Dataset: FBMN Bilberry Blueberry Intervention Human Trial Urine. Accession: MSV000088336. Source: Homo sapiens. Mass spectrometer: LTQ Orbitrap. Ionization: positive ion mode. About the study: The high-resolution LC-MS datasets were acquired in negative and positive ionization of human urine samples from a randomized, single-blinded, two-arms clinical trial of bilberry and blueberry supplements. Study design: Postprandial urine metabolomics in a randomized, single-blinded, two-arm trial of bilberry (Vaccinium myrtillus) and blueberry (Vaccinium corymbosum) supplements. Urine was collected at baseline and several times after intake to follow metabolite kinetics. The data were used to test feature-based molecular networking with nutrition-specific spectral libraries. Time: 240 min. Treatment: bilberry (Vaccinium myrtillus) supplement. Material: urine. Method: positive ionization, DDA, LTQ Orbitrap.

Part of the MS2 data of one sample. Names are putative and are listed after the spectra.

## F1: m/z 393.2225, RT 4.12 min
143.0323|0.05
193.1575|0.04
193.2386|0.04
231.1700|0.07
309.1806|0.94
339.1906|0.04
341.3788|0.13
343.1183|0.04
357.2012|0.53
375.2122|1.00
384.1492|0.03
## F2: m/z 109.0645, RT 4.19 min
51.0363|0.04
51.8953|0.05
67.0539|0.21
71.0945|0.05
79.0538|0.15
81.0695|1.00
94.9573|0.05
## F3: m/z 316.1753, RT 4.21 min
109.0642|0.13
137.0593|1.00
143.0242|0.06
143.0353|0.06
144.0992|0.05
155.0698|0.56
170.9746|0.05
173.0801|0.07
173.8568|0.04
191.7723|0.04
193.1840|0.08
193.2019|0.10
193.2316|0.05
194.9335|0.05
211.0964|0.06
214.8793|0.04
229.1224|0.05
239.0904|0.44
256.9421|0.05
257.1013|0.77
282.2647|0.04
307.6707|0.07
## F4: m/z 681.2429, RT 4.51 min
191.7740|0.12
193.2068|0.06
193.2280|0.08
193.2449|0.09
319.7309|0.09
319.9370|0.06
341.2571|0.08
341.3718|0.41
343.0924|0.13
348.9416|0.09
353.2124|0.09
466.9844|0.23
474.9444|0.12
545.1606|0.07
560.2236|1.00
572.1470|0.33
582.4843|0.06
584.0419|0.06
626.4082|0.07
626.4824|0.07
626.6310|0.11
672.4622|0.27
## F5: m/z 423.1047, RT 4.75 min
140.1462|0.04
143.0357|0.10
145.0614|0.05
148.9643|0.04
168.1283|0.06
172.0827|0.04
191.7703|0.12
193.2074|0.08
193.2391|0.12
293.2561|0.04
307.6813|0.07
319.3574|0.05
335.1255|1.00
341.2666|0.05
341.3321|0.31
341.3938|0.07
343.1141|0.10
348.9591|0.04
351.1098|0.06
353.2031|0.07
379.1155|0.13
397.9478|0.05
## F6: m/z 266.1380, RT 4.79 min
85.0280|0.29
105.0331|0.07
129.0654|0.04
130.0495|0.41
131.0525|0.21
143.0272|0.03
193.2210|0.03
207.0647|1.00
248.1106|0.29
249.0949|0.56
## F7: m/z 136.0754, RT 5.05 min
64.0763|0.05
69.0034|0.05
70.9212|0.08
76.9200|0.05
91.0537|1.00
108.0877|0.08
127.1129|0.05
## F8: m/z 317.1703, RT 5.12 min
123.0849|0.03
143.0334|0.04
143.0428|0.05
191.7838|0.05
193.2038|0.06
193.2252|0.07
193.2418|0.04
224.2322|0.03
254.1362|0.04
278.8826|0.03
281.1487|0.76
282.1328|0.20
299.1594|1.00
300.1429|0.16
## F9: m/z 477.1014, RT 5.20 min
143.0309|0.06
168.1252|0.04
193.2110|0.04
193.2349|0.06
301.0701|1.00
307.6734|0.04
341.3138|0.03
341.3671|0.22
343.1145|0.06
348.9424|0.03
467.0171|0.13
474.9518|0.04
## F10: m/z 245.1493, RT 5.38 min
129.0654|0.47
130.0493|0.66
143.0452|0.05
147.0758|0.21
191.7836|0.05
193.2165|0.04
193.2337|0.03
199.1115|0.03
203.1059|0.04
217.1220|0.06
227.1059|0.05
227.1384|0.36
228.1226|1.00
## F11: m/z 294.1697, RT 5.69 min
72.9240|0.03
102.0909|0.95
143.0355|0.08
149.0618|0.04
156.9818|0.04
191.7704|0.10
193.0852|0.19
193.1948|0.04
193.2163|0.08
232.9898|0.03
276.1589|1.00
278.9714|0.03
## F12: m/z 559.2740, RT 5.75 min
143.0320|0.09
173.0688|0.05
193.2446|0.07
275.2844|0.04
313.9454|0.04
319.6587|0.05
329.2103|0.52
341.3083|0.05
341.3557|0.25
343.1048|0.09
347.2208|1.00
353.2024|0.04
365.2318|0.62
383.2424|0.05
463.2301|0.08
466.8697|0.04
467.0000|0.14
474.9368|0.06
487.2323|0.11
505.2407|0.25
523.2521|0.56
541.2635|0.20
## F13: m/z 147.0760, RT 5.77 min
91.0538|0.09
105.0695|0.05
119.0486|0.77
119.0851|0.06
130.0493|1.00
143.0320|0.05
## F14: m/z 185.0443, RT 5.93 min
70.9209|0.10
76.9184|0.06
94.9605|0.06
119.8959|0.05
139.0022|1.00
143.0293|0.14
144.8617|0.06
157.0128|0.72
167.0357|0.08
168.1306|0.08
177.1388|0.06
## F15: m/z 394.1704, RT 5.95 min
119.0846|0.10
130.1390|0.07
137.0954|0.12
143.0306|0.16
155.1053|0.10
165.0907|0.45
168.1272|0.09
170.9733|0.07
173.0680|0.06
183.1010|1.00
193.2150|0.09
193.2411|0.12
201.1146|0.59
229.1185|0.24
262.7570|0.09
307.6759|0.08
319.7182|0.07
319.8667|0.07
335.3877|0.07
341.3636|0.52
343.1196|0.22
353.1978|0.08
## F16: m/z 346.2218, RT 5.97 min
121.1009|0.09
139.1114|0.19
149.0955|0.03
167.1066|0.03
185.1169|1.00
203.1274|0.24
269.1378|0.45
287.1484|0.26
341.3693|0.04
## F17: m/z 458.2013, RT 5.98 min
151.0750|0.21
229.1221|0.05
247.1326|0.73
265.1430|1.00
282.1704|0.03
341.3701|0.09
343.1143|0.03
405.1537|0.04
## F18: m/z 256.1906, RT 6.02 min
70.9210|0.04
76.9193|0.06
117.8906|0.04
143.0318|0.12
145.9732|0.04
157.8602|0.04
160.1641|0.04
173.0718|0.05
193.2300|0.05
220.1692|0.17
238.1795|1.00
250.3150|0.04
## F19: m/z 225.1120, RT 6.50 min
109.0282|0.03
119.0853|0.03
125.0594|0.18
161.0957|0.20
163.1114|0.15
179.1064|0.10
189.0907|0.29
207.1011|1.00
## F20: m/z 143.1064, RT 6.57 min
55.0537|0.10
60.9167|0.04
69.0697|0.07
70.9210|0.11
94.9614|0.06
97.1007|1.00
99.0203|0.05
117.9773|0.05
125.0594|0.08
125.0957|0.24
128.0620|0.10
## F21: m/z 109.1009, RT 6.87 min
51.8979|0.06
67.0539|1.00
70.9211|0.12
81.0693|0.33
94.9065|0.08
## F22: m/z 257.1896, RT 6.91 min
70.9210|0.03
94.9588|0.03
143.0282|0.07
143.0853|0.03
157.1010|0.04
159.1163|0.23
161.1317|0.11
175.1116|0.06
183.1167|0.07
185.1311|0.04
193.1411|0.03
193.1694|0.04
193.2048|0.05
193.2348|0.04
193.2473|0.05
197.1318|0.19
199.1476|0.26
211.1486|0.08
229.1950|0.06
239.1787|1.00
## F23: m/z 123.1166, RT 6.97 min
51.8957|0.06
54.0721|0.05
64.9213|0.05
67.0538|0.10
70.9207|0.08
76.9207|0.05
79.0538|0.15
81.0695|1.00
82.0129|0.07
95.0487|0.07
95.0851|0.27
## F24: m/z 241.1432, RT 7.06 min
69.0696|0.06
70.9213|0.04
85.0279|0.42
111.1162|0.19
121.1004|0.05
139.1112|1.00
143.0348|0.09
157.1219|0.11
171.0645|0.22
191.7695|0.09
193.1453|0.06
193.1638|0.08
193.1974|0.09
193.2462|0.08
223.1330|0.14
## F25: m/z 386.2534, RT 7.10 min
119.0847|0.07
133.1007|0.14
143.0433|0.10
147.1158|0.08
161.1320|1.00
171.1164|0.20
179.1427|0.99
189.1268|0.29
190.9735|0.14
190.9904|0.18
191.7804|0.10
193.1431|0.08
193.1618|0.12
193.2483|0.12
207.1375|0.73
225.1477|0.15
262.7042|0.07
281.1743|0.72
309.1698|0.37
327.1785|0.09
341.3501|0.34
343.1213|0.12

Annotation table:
F1 (393.2225): C17H33N2O8+; most likely C17H32N2O8 as [M+H]+. No structure assigned.
Peaks: 375.2122 C17H31N2O7+ loss of H2O | 357.2012 C17H29N2O6+ loss of 2 H2O | 339.1906 C17H27N2O5+ loss of 3 H2O | 309.1806 C16H25N2O4+ loss of CH8O4 | 231.1700 C11H23N2O3+ loss of C6H10O5
F2 (109.0645): The ion is C7H9O+.
Peaks: 81.0695 C6H9+ loss of CO | 79.0538 C6H7+ loss of CH2O | 67.0539 C5H7+ loss of C2H2O
F3 (316.1753): The ion is C15H26NO6+.
Peaks: 257.1013 C12H17O6+ loss of C3H9N | 239.0904 C12H15O5+ loss of C3H11NO | 211.0964 C11H15O4+ loss of C4H11NO2 | 173.0801 C8H13O4+ loss of C7H13NO2 | 155.0698 C8H11O3+ loss of C7H15NO3 | 137.0593 C8H9O2+ loss of C7H17NO4 | 109.0642 C7H9O+
F4 (681.2429): Unassigned.
F5 (423.1047): The ion is C21H20NaO8+.
Peaks: 379.1155 C20H20NaO6+ loss of CO2 | 335.1255 C19H20NaO4+ loss of C2O4 | 145.0614 C8H10NaO+
F6 (266.1380): The ion is C14H20NO4+.
Peaks: 207.0647 C11H11O4+ loss of C3H9N | 130.0495 C5H8NO3+ loss of C9H12O | 105.0331 C7H5O+ loss of C7H15NO3 | 85.0280 C4H5O2+ loss of C10H15NO2
F7 (136.0754): The ion is C8H10NO+.
Peaks: 91.0537 C7H7+ loss of CH3NO
F8 (317.1703): C14H25N2O6+; most likely C14H24N2O6 as [M+H]+. No structure assigned.
Peaks: 300.1429 C14H22NO6+ loss of NH3 | 299.1594 C14H23N2O5+ loss of H2O | 282.1328 C14H20NO5+ loss of H2O + NH3 | 281.1487 C14H21N2O4+ loss of 2 H2O
F9 (477.1014): No annotation.
F10 (245.1493): C11H21N2O4+; most likely C11H20N2O4 as [M+H]+. No structure assigned. Likely class: Carboxylic acids and derivatives.
Peaks: 228.1226 C11H18NO4+ loss of NH3 | 227.1384 C11H19N2O3+ loss of H2O | 147.0758 C5H11N2O3+ loss of C6H10O | 143.0452 C5H7N2O3+ loss of C6H14O | 130.0493 C5H8NO3+ loss of C6H13NO | 129.0654 C5H9N2O2+ loss of C6H12O2
Ranked candidates for C11H20N2O4 [M+H]+: 8% isocaproylglutamine, CC(C)CCC(=O)NC(CCC(N)=O)C(=O)O | 7% hexanoylglutamine, CCCCCC(=O)NC(CCC(N)=O)C(=O)O | 85% other
F11 (294.1697): The ion is C16H24NO4+.
Peaks: 276.1589 C16H22NO3+ loss of H2O | 193.0852 C11H13O3+ loss of C5H11NO | 102.0909 C5H12NO+ loss of C11H12O3
F12 (559.2740): The ion is C27H43O12+.
Peaks: 541.2635 C27H41O11+ loss of H2O | 523.2521 C27H39O10+ loss of 2 H2O | 505.2407 C27H37O9+ loss of 3 H2O | 487.2323 C27H35O8+ loss of H8O4 | 463.2301 C25H35O8+ loss of C2H8O4 | 383.2424 C21H35O6+ loss of C6H8O6 | 365.2318 C21H33O5+ loss of C6H10O7 | 347.2208 C21H31O4+ | 329.2103 C21H29O3+
F13 (147.0760): Glutamine, NC(=O)CCC(N)C(=O)O; C5H10N2O3, [M+H]+. No standard was run.
Peaks: 130.0493 C5H8NO3+ loss of NH3
Ranked candidates for C5H10N2O3 [M+H]+: 93% Glutamine, NC(=O)CCC(N)C(=O)O | 7% other
F14 (185.0443): C8H9O5+; most likely C8H8O5 as [M+H]+. No structure assigned.
Peaks: 157.0128 C6H5O5+ loss of C2H4
Ranked candidates for C8H8O5 [M+H]+: 14% ethyl (2E)-2-(4-hydroxy-5-oxofuran-2-ylidene)acetate, CCOC(=O)C=C1C=C(O)C(=O)O1 | 6% ethyl 5-hydroxy-6-oxopyran-2-carboxylate, CCOC(=O)c1ccc(O)c(=O)o1 | 4% 5-Hydroxy-4-oxo-4H-pyran-2-carboxylic acid ethyl ester, CCOC(=O)c1cc(=O)c(O)co1 | 76% other
F15 (394.1704): The ion is C16H28NO10+.
Peaks: 201.1146 C13H15NO+• | 183.1010 C10H15O3+ | 165.0907 C10H13O2+ | 155.1053 C9H15O2+ | 137.0954 C9H13O+ | 119.0846 C9H11+
F16 (346.2218): The ion is C17H32NO6+.
Peaks: 287.1484 C14H23O6+ loss of C3H9N | 269.1378 C14H21O5+ loss of C3H11NO | 203.1274 C10H19O4+ loss of C7H13NO2 | 185.1169 C10H17O3+ loss of C7H15NO3 | 139.1114 C9H15O+ | 121.1009 C9H13+
F17 (458.2013): C21H32NO10+; most likely C21H28O10 as [M+NH4]+. No structure assigned.
Peaks: 405.1537 C21H25O8+ loss of 2 H2O + NH3 | 265.1430 C15H21O4+ loss of C6H11NO6 | 247.1326 C15H19O3+ | 229.1221 C15H17O2+ | 151.0750 C9H11O2+
Ranked candidates for C21H28O10 [M+NH4]+: 11% gamma-CEHC glucuronide, Cc1c(OC2OC(C(=O)O)C(O)C(O)C2O)cc2c(c1C)OC(C)(CCC(=O)O)CC2 | 89% other
F18 (256.1906): The ion is C14H26NO3+.
Peaks: 238.1795 C14H24NO2+ loss of H2O | 220.1692 C14H22NO+ loss of 2 H2O
Ranked candidates for C14H25NO3 [M+H]+: 12% C=C(C)C1CCC(C)(O)C([N+]2([O-])CCOCC2)C1 | 88% other
F19 (225.1120): C12H17O4+; most likely C12H16O4 as [M+H]+. No structure assigned.
Peaks: 207.1011 C12H15O3+ loss of H2O | 189.0907 C12H13O2+ loss of 2 H2O | 179.1064 C11H15O2+ loss of CH2O2 | 163.1114 C11H15O+ loss of CH2O3 | 161.0957 C11H13O+ loss of CH2O2 + H2O | 125.0594 C7H9O2+ loss of C5H8O2
F20 (143.1064): C8H15O2+; most likely C8H14O2 as [M+H]+. No structure assigned.
Peaks: 125.0957 C8H13O+ loss of H2O | 97.1007 C7H13+ loss of CH2O2 | 69.0697 C5H9+ loss of C3H6O2 | 55.0537 C4H7+ loss of C4H8O2
Ranked candidates for C8H14O2 [M+H]+: 43% CCCC1CCCC(=O)O1 | 4% 3-propyloxan-2-one, CCCC1CCCOC1=O | 53% other
F21 (109.1009): The ion is C8H13+.
Peaks: 81.0693 C6H9+ loss of C2H4 | 67.0539 C5H7+ loss of C3H6
F22 (257.1896): The ion is C18H25O+.
Peaks: 239.1787 C18H23+ loss of H2O | 229.1950 C17H25+ loss of CO | 199.1476 C15H19+ loss of C3H6O | 197.1318 C15H17+ loss of C3H8O | 185.1311 C14H17+ loss of C4H8O | 183.1167 C14H15+ loss of C4H10O | 175.1116 C12H15O+ loss of C6H10 | 161.1317 C12H17+ loss of C6H8O | 159.1163 C12H15+ loss of C6H10O | 157.1010 C12H13+ loss of C6H12O
F23 (123.1166): The ion is C9H15+.
Peaks: 95.0851 C7H11+ loss of C2H4 | 81.0695 C6H9+ loss of C3H6 | 79.0538 C6H7+ loss of C3H8 | 67.0538 C5H7+ loss of C4H8
F24 (241.1432): The ion is C13H21O4+.
Peaks: 223.1330 C13H19O3+ loss of H2O | 171.0645 C8H11O4+ loss of C5H10 | 157.1219 C9H17O2+ loss of C4H4O2 | 139.1112 C9H15O+ loss of C4H6O3 | 121.1004 C9H13+ loss of C4H8O4 | 111.1162 C8H15+ loss of C5H6O4 | 85.0279 C4H5O2+ loss of C9H16O2 | 69.0696 C5H9+ loss of C8H12O4
F25 (386.2534): The ion is C20H36NO6+.
Peaks: 327.1785 C17H27O6+ loss of C3H9N | 309.1698 C17H25O5+ loss of C3H11NO | 281.1743 C16H25O4+ loss of C4H11NO2 | 225.1477 C13H21O3+ loss of C7H15NO3 | 207.1375 C13H19O2+ loss of C7H17NO4 | 193.1431 C9H21O4+ loss of C11H15NO2 | 189.1268 C13H17O+ loss of C7H19NO5 | 179.1427 C12H19O+ | 171.1164 C13H15+ | 161.1320 C12H17+ | 147.1158 C11H15+ | 133.1007 C10H13+ | 119.0847 C9H11+
